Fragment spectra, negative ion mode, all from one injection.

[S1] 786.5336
VERY STRONG | 699.500,786.532 [precursor],417.242,700.503
STRONG | 281.249 [C18H33O2-],435.252 [C21H40O7P-],418.246
MEDIUM | 701.505,152.996 [C3H6O5P-],282.252,436.257,419.252
WEAK | 702.510,713.560,715.575,283.248,327.234,716.527
Assignment: phosphatidylserine; PS 18:1_18:1; C42H78NO10P; [M-H]-. RT 9.6 min.

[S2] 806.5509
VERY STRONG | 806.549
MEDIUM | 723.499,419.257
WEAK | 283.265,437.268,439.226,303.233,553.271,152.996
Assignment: Unassigned. RT 9.5 min.

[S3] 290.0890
VERY STRONG | 87.008 [C3H3O3-]
STRONG | 126.056 [C6H8NO2-],100.040 [C4H6NO2-],108.045 [C6H6NO-],290.089 [precursor],150.056 [C8H8NO2-],114.056 [C5H8NO2-],98.061 [C5H8NO-],142.051 [C6H8NO3-]
MEDIUM | 138.056 [C7H8NO2-],96.045 [C5H6NO-],122.062 [C7H8NO-],170.046 [C7H8NO4-],109.029 [C6H5O2-],112.040 [C5H6NO2-],154.051 [C7H8NO3-],140.072 [C7H10NO2-],180.065 [C9H10NO3-]
Assignment: C11H16NO8-; most likely C11H17NO8 as [M-H]-. No structure assigned. RT 8.8 min.
Chance of each structure for C11H17NO8 [M-H]-: 5-N-Acetyl-2-deoxy-2,3-didehydro-neuraminic acid, CC(=O)NC1C(O)C=C(C(=O)O)OC1C(O)C(O)CO 44% | N-acetyl-2,7-anhydro-alpha-neuraminic acid, CC(=O)NC1C(O)CC2(C(=O)O)OC(C(O)CO)C1O2 7% | COC1(C(=O)O)CC(O)C(NC(C)=O)C(C(=O)CO)O1 5% | CC(=O)NC(C1C=C(O)C(=O)O1)C(O)C(O)C(O)CO 5% | something else 39%

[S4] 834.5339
VERY STRONG | 747.500,834.534 [precursor],748.503,419.258
STRONG | 283.265 [C18H35O2-],437.269,749.506,420.261,152.996 [C3H6O5P-],463.227 [C25H36O6P-],284.268,327.234
MEDIUM | 438.272,750.509,464.230,421.264,747.613,283.243 [C21H31-]
Assignment: [M-H]- of PS 40:6, C46H78NO10P. RT 9.5 min.

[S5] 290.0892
VERY STRONG | 87.008 [C3H3O3-]
STRONG | 126.055 [C6H8NO2-],290.088 [precursor],100.040 [C4H6NO2-],98.061 [C5H8NO-],112.040 [C5H6NO2-],114.055 [C5H8NO2-],138.056 [C7H8NO2-]
MEDIUM | 150.056 [C8H8NO2-],108.045 [C6H6NO-],170.046 [C7H8NO4-],122.061 [C7H8NO-],109.029 [C6H5O2-],83.013 [C4H3O2-],142.050 [C6H8NO3-],120.046 [C7H6NO-],96.045 [C5H6NO-],82.029 [C4H4NO-]
Assignment: Ion formula C11H16NO8-; adduct and structure open. RT 8.8 min.

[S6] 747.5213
VERY STRONG | 747.520 [precursor]
STRONG | 281.249 [C18H33O2-],255.233 [C16H31O2-]
MEDIUM | 283.264 [C18H35O2-],282.253,419.258 [C21H40O6P-],152.996 [C3H6O5P-],437.268 [C21H42O7P-],391.227,256.237
WEAK | 483.274 [C22H44O9P-],420.262,284.268,465.264 [C22H42O8P-],327.234,438.273,463.228,392.229
Assignment: Head-group and chain ions give phosphatidylglycerol (or its isomer BMP): PG 16:0_18:1, C40H77O10P, [M-H]-. Chain lengths come from the fragments; sn-positions and double-bond positions are open. RT 9.4 min.

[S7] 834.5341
VERY STRONG | 747.501,834.534 [precursor],748.504,419.259,283.265 [C18H35O2-],437.269
STRONG | 749.506,420.262,152.996 [C3H6O5P-],463.227 [C25H36O6P-],327.234,284.268,438.272
MEDIUM | 750.509,747.545,747.672,421.263,464.230
Assignment: [M-H]- of PS 40:6, C46H78NO10P. RT 9.4 min.

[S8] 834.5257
VERY STRONG | 747.500,834.533 [precursor],419.258,748.503
STRONG | 283.265 [C18H35O2-],437.269,749.509,420.262
MEDIUM | 152.995 [C3H6O5P-],463.227 [C25H36O6P-],284.268,327.234,438.272,750.513
WEAK | 421.264,464.231,283.244
Assignment: C46H77NO10P-; most likely C46H78NO10P as [M-H]-. No structure assigned. Class: Glycerophospholipids. RT 9.6 min.

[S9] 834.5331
VERY STRONG | 747.501,834.534 [precursor],748.504,419.259
STRONG | 283.265 [C18H35O2-],437.269,749.507,420.262,152.996 [C3H6O5P-],463.227 [C25H36O6P-],327.233,284.268,438.272
MEDIUM | 750.510,464.231,747.545,747.614,421.264
Assignment: [M-H]- of PS 40:6, C46H78NO10P. RT 9.5 min.

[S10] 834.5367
VERY STRONG | 747.500,834.532 [precursor],748.503,419.258
STRONG | 283.265 [C18H35O2-],437.269,749.506,420.261
MEDIUM | 152.996 [C3H6O5P-],463.227 [C25H36O6P-],327.233,284.268,438.272,750.510
WEAK | 464.229,421.264,283.244,747.612
Assignment: [M-H]- of PS 18:0_22:6, C46H78NO10P (rule-based lipid annotation). RT 9.6 min.

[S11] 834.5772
VERY STRONG | 747.500,748.503,419.258 [C28H35O3-]
STRONG | 283.265 [C18H35O2-],437.269 [C28H37O4-],749.507,420.261,152.995,463.227
MEDIUM | 284.268,327.233,438.272,834.580 [precursor],750.509,464.231,421.263,283.244,747.612
Assignment: Level 3: C44H85NO11S | [M-H]- | SHexCer 38:1;O2 or isomer. Sum composition; the individual chains are not resolved. (sulfatide). RT 9.6 min.

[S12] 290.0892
VERY STRONG | 87.008 [C3H3O3-]
STRONG | 126.056 [C6H8NO2-],290.088 [precursor],114.056 [C5H8NO2-],100.040 [C4H6NO2-],98.060 [C5H8NO-],108.045 [C6H6NO-],112.040 [C5H6NO2-]
MEDIUM | 138.056 [C7H8NO2-],150.055 [C8H8NO2-],154.050 [C7H8NO3-],96.045 [C5H6NO-],113.025 [C5H5O3-],142.050 [C6H8NO3-],170.046 [C7H8NO4-],122.060 [C7H8NO-],109.030 [C6H5O2-],83.013 [C4H3O2-]
Assignment: C11H16NO8-; most likely C11H17NO8 as [M-H]-. No structure assigned. RT 8.9 min.
Chance of each structure for C11H17NO8 [M-H]-: 5-N-Acetyl-2-deoxy-2,3-didehydro-neuraminic acid, CC(=O)NC1C(O)C=C(C(=O)O)OC1C(O)C(O)CO 27% | CC(=O)NC1C2CC(O)(OC1C(O)C(O)CO)C(=O)O2 15% | CC(=O)NC1C(O)CC2(OC2=O)OC1C(O)C(O)CO 6% | C=C(OC1C(O)C(CO)OC(O)C1NC(C)=O)C(=O)O 3% | something else 49%

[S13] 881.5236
VERY STRONG | 881.514 [precursor]
STRONG | 391.226,553.280 [C25H46O11P-],241.012 [C6H10O8P-],255.233 [C16H31O2-]
MEDIUM | 327.233,554.283,283.243 [C21H31-],392.230,223.001 [C6H8O7P-],571.290,152.995,625.279 [C31H46O11P-],463.226,297.039,795.498
WEAK | 328.237,256.237
Assignment: Lipid PI 16:0_22:6 (C47H79O13P, [M-H]-), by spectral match. Belongs to phosphatidylinositol. RT 8.9 min.

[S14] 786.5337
VERY STRONG | 699.500,786.532 [precursor],417.242,700.503
STRONG | 281.249 [C18H33O2-],435.253 [C21H40O7P-],418.246
MEDIUM | 701.506,152.995 [C3H6O5P-],282.253,436.256
WEAK | 699.661,702.510,419.249
Assignment: PS 18:1_18:1, C42H78NO10P, [M-H]-; phosphatidylserine by its class-specific fragments. RT 9.5 min.

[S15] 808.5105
VERY STRONG | 808.504 [precursor]
STRONG | 721.484,417.242,722.486
MEDIUM | 281.248 [C18H33O2-],435.253,723.490,418.246,439.227
WEAK | 303.233 [C20H31O2-],152.995 [C3H6O5P-],436.257,282.252,391.225,724.492,440.230,720.469,304.238
Assignment: Level 3: C44H76NO10P | [M-H]- | PS 18:1_20:4 or isomer. Belongs to phosphatidylserine. RT 9.1 min.

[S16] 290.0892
VERY STRONG | 87.008 [C3H3O3-]
STRONG | 126.056 [C6H8NO2-],290.088 [precursor],100.040 [C4H6NO2-],98.060 [C5H8NO-],112.040 [C5H6NO2-],108.045 [C6H6NO-],114.056 [C5H8NO2-]
MEDIUM | 96.045 [C5H6NO-],122.061 [C7H8NO-],138.056 [C7H8NO2-],170.046 [C7H8NO4-],150.055 [C8H8NO2-],109.029 [C6H5O2-],83.013 [C4H3O2-],142.051 [C6H8NO3-],110.061 [C6H8NO-],88.012
Assignment: C11H16NO8-; most likely C11H17NO8 as [M-H]-. No structure assigned. RT 8.8 min.
Chance of each structure for C11H17NO8 [M-H]-: 5-N-Acetyl-2-deoxy-2,3-didehydro-neuraminic acid, CC(=O)NC1C(O)C=C(C(=O)O)OC1C(O)C(O)CO 44% | N-acetyl-2,7-anhydro-alpha-neuraminic acid, CC(=O)NC1C(O)CC2(C(=O)O)OC(C(O)CO)C1O2 7% | COC1(C(=O)O)CC(O)C(NC(C)=O)C(C(=O)CO)O1 5% | CC(=O)NC(C1C=C(O)C(=O)O1)C(O)C(O)C(O)CO 5% | something else 39%

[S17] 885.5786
VERY STRONG | 885.569 [precursor],419.258 [C28H35O3-],581.312 [C31H49O8S-],241.012,283.265 [C18H35O2-],303.233 [C20H31O2-]
STRONG | 582.315,420.262,223.001,599.322 [C31H51O9S-],601.281,152.995,297.038
MEDIUM | 439.227 [C30H31O3-],304.237,284.268,437.268 [C28H37O4-],583.317
Assignment: C48H85O12S- fits the precursor and fragments; [M-H]- of C48H86O12S. Structure not assigned. RT 9.5 min.

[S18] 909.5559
VERY STRONG | 909.554 [precursor]
MEDIUM | 581.311 [C27H50O11P-],419.257,241.012
WEAK | 283.265 [C18H35O2-],582.315,327.233,283.244 [C21H31-],599.322,420.261,223.001 [C6H8O7P-],625.282,823.533,463.227,152.995 [C3H6O5P-],297.038
Assignment: PI 18:0_22:6, C49H83O13P, [M-H]-; phosphatidylinositol by its class-specific fragments. RT 9.5 min.

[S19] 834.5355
VERY STRONG | 747.500,834.533 [precursor],748.504,419.258
STRONG | 283.265 [C18H35O2-],437.269,420.261,749.506,152.995 [C3H6O5P-]
MEDIUM | 463.227 [C25H36O6P-],327.233,284.268,438.272,750.509,464.230,421.263
WEAK | 283.244,328.237
Assignment: [M-H]- of PS 40:6, C46H78NO10P. RT 9.6 min.

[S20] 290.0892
VERY STRONG | 87.008 [C3H3O3-]
STRONG | 126.056 [C6H8NO2-],290.089 [precursor],98.061 [C5H8NO-],100.040 [C4H6NO2-],108.045 [C6H6NO-],112.040 [C5H6NO2-],114.056 [C5H8NO2-]
MEDIUM | 150.055 [C8H8NO2-],138.056 [C7H8NO2-],96.045 [C5H6NO-],142.051 [C6H8NO3-],170.045 [C7H8NO4-],83.013 [C4H3O2-],122.060 [C7H8NO-],109.029 [C6H5O2-],154.050 [C7H8NO3-],88.012
Assignment: C11H16NO8-; most likely C11H17NO8 as [M-H]-. No structure assigned. RT 8.9 min.
Chance of each structure for C11H17NO8 [M-H]-: 5-N-Acetyl-2-deoxy-2,3-didehydro-neuraminic acid, CC(=O)NC1C(O)C=C(C(=O)O)OC1C(O)C(O)CO 44% | N-acetyl-2,7-anhydro-alpha-neuraminic acid, CC(=O)NC1C(O)CC2(C(=O)O)OC(C(O)CO)C1O2 7% | COC1(C(=O)O)CC(O)C(NC(C)=O)C(C(=O)CO)O1 5% | CC(=O)NC(C1C=C(O)C(=O)O1)C(O)C(O)C(O)CO 5% | something else 39%

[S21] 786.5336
VERY STRONG | 699.499,786.532 [precursor],417.242,700.503
STRONG | 281.249 [C18H33O2-],435.253 [C21H40O7P-],418.246
MEDIUM | 701.506,152.995 [C3H6O5P-],282.252,436.257
WEAK | 419.249,702.511,283.251,699.652,327.234
Assignment: PS 18:1_18:1, C42H78NO10P, [M-H]-; phosphatidylserine by its class-specific fragments. RT 9.5 min.

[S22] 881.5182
VERY STRONG | 881.508
STRONG | 795.500,553.280 [C25H46O11P-],391.227,241.012,796.503,467.258,255.233 [C16H31O2-],327.233
MEDIUM | 152.995 [C3H6O5P-],554.283,283.244 [C21H31-],331.264 [C22H35O2-],463.227,485.269 [C25H42O7P-],571.290,223.001 [C6H8O7P-],392.230
Assignment: Ion C47H78O13P-; neutral C47H79O13P, RDBE 9; structure open. RT 9.0 min.

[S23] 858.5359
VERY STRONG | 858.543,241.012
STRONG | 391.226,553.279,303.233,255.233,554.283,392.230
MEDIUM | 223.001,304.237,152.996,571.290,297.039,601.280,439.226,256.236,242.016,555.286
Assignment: No annotation. RT 9.1 min.

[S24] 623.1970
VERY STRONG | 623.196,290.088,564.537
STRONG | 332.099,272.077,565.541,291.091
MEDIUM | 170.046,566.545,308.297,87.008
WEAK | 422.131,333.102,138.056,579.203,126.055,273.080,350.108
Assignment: No annotation. RT 8.7 min.

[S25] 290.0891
VERY STRONG | 87.009 [C3H3O3-]
STRONG | 126.055 [C6H8NO2-],290.089 [precursor],98.060 [C5H8NO-],100.040 [C4H6NO2-],114.055 [C5H8NO2-],108.045 [C6H6NO-],170.045 [C7H8NO4-],138.055 [C7H8NO2-]
MEDIUM | 112.040 [C5H6NO2-],96.045 [C5H6NO-],122.061 [C7H8NO-],109.029 [C6H5O2-],150.056 [C8H8NO2-],142.049 [C6H8NO3-],154.051 [C7H8NO3-],120.046 [C7H6NO-],84.045 [C4H6NO-]
Assignment: C11H16NO8-; most likely C11H17NO8 as [M-H]-. No structure assigned. RT 8.6 min.
Chance of each structure for C11H17NO8 [M-H]-: 5-N-Acetyl-2-deoxy-2,3-didehydro-neuraminic acid, CC(=O)NC1C(O)C=C(C(=O)O)OC1C(O)C(O)CO 44% | N-acetyl-2,7-anhydro-alpha-neuraminic acid, CC(=O)NC1C(O)CC2(C(=O)O)OC(C(O)CO)C1O2 7% | COC1(C(=O)O)CC(O)C(NC(C)=O)C(C(=O)CO)O1 5% | CC(=O)NC(C1C=C(O)C(=O)O1)C(O)C(O)C(O)CO 5% | something else 39%

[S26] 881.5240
VERY STRONG | 881.511 [precursor]
STRONG | 553.280 [C25H46O11P-],241.012 [C6H10O8P-],391.226
MEDIUM | 255.233 [C16H31O2-],327.233,554.283,283.244 [C21H31-],223.001 [C6H8O7P-],392.229,571.291,625.280 [C31H46O11P-],152.996 [C3H6O5P-],463.226
WEAK | 297.038,794.487,793.483,328.237
Assignment: PI 16:0_22:6, C47H79O13P, [M-H]-; phosphatidylinositol by its class-specific fragments. RT 8.9 min.

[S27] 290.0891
VERY STRONG | 87.008 [C3H3O3-]
STRONG | 290.089 [precursor],126.056 [C6H8NO2-],100.040 [C4H6NO2-],114.056 [C5H8NO2-],98.061 [C5H8NO-],138.057 [C7H8NO2-],96.045 [C5H6NO-],108.045 [C6H6NO-],150.055 [C8H8NO2-]
MEDIUM | 112.040 [C5H6NO2-],122.061 [C7H8NO-],170.046 [C7H8NO4-],84.045 [C4H6NO-],109.030 [C6H5O2-],154.051 [C7H8NO3-],83.013 [C4H3O2-],115.004 [C4H3O4-]
Assignment: C11H16NO8-; most likely C11H17NO8 as [M-H]-. No structure assigned. RT 8.8 min.
Chance of each structure for C11H17NO8 [M-H]-: 5-N-Acetyl-2-deoxy-2,3-didehydro-neuraminic acid, CC(=O)NC1C(O)C=C(C(=O)O)OC1C(O)C(O)CO 27% | CC(=O)NC1C2CC(O)(OC1C(O)C(O)CO)C(=O)O2 15% | CC(=O)NC1C(O)CC2(OC2=O)OC1C(O)C(O)CO 6% | C=C(OC1C(O)C(CO)OC(O)C1NC(C)=O)C(=O)O 3% | something else 49%

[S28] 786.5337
VERY STRONG | 699.499,786.532 [precursor],417.242,700.502
STRONG | 281.249 [C18H33O2-],435.253 [C21H40O7P-],418.246
MEDIUM | 701.506,152.995 [C3H6O5P-],282.252,436.256
WEAK | 419.249,702.509
Assignment: Level 3: PS 18:1_18:1 | C42H78NO10P | [M-H]-. RT 9.5 min.

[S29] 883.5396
VERY STRONG | 883.538 [precursor]
WEAK | 417.242,241.012 [C6H10O8P-],579.296 [C27H48O11P-],303.233 [C20H31O2-],281.249 [C18H33O2-],580.298,152.996 [C3H6O5P-],418.245,223.000 [C6H8O7P-],297.038,419.255,581.309 [C27H50O11P-],601.279 [C29H46O11P-],439.228,597.307 [C27H50O12P-],282.251
Assignment: phosphatidylinositol; PI 18:1_20:4; C47H81O13P; [M-H]-. RT 9.2 min.

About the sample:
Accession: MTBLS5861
